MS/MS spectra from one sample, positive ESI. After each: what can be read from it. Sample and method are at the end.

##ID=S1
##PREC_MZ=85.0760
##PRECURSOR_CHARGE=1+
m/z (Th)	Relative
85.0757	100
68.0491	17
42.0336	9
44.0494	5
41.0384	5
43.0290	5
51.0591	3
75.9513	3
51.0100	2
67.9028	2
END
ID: The ion is C4H9N2+. (p = 1.00). It comes off at 5.9 min. CE 35.
Assigned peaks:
m/z 41.0384 C3H5+
m/z 42.0336 C2H4N+
m/z 44.0494 C2H6N+
m/z 68.0491 C4H6N+
m/z 85.0757 C4H9N2+ precursor

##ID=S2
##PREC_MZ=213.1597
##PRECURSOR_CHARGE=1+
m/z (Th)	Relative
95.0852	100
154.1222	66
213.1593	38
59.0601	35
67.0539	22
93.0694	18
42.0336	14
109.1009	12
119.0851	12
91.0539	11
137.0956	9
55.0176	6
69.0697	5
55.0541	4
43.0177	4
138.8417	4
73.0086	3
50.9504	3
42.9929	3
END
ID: The ion is C11H21N2O2+. (p = 0.99). It comes off at 5.9 min. CE 35.
Assigned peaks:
m/z 42.0336 C2H4N+
m/z 55.0176 C3H3O+
m/z 55.0541 C4H7+
m/z 59.0601 C2H7N2+
m/z 67.0539 C5H7+
m/z 69.0697 C5H9+
m/z 91.0539 C7H7+
m/z 93.0694 C7H9+
m/z 95.0852 C7H11+
m/z 109.1009 C8H13+
m/z 119.0851 C9H11+
m/z 137.0956 C9H13O+
m/z 154.1222 C9H16NO+
m/z 213.1593 C11H21N2O2+ precursor

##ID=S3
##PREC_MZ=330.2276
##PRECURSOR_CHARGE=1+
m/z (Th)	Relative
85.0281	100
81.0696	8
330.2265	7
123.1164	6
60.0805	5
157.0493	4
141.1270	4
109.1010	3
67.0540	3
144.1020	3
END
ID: acylcarnitine; CAR 10:1;O; C17H31NO5; [M+H]+. It comes off at 5.9 min. CE 35.
Assigned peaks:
m/z 60.0805 C3H10N+
m/z 81.0696 C6H9+
m/z 85.0281 C4H5O2+
m/z 123.1164 C9H15+
m/z 157.0493 C7H9O4+
m/z 330.2265 C17H32NO5+ precursor

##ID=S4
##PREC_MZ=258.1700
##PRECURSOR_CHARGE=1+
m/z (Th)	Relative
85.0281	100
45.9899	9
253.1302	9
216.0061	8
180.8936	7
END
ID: The ion is C13H24NO4+. (p = 0.95). It comes off at 5.9 min. CE 35.
Assigned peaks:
m/z 85.0281 C4H5O2+

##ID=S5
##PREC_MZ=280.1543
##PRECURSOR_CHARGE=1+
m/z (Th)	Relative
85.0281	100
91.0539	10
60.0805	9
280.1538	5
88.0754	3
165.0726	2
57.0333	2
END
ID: [M]+ of Phenylacetyl-carnitine (C15H22NO4); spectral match. C[N+](C)(C)CC(CC(=O)O)OC(=O)Cc1ccccc1. It comes off at 6.0 min. CE 35.
Assigned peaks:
m/z 60.0805 C3H10N+ protonated trimethylamine
m/z 85.0281 C4H5O2+ acylcarnitine marker
m/z 91.0539 C7H7+ benzyl/tropylium
m/z 280.1538 C15H22NO4+ precursor

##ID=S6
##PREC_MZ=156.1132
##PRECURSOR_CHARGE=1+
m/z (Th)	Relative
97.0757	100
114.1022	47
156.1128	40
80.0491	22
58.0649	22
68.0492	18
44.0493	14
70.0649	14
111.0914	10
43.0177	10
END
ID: The ion is C7H14N3O+. (p = 0.98). It comes off at 6.0 min. CE 35.
Assigned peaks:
m/z 43.0177 C2H3O+
m/z 44.0493 C2H6N+
m/z 58.0649 C3H8N+
m/z 68.0492 C4H6N+
m/z 70.0649 C4H8N+
m/z 80.0491 C5H6N+
m/z 97.0757 C5H9N2+
m/z 111.0914 C6H11N2+
m/z 114.1022 C5H12N3+
m/z 156.1128 C7H14N3O+ precursor

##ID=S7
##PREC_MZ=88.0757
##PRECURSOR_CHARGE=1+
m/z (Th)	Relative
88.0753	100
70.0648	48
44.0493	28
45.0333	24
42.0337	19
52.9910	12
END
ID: The ion is C4H10NO+. (p = 1.00). It comes off at 6.0 min. CE 35.
Assigned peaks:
m/z 42.0337 C2H4N+
m/z 44.0493 C2H6N+
m/z 45.0333 C2H5O+
m/z 70.0648 C4H8N+
m/z 88.0753 C4H10NO+ precursor

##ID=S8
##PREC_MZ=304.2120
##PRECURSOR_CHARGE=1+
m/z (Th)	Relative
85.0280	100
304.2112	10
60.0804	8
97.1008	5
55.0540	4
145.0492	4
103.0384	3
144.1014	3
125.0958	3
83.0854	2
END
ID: CAR 8:0;O, C15H29NO5, [M+H]+; acylcarnitine by its class-specific fragments. The places of the oxygens and of any double bond are not determined. It comes off at 6.0 min. CE 35.
Assigned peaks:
m/z 55.0540 C4H7+
m/z 60.0804 C3H10N+
m/z 85.0280 C4H5O2+
m/z 97.1008 C7H13+
m/z 304.2112 C15H30NO5+ precursor

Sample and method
Species: Homo sapiens
Mass spectrometer: Thermo Orbitrap Fusion Lumos Tribrid
Time: day 28 after CAR T infusion
Method: HILIC positive
Clinical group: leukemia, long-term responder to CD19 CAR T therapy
Material: bone marrow serum
Treatment: CD19 CAR T cell therapy
Sample: sample source: Bone marrow serum
Project: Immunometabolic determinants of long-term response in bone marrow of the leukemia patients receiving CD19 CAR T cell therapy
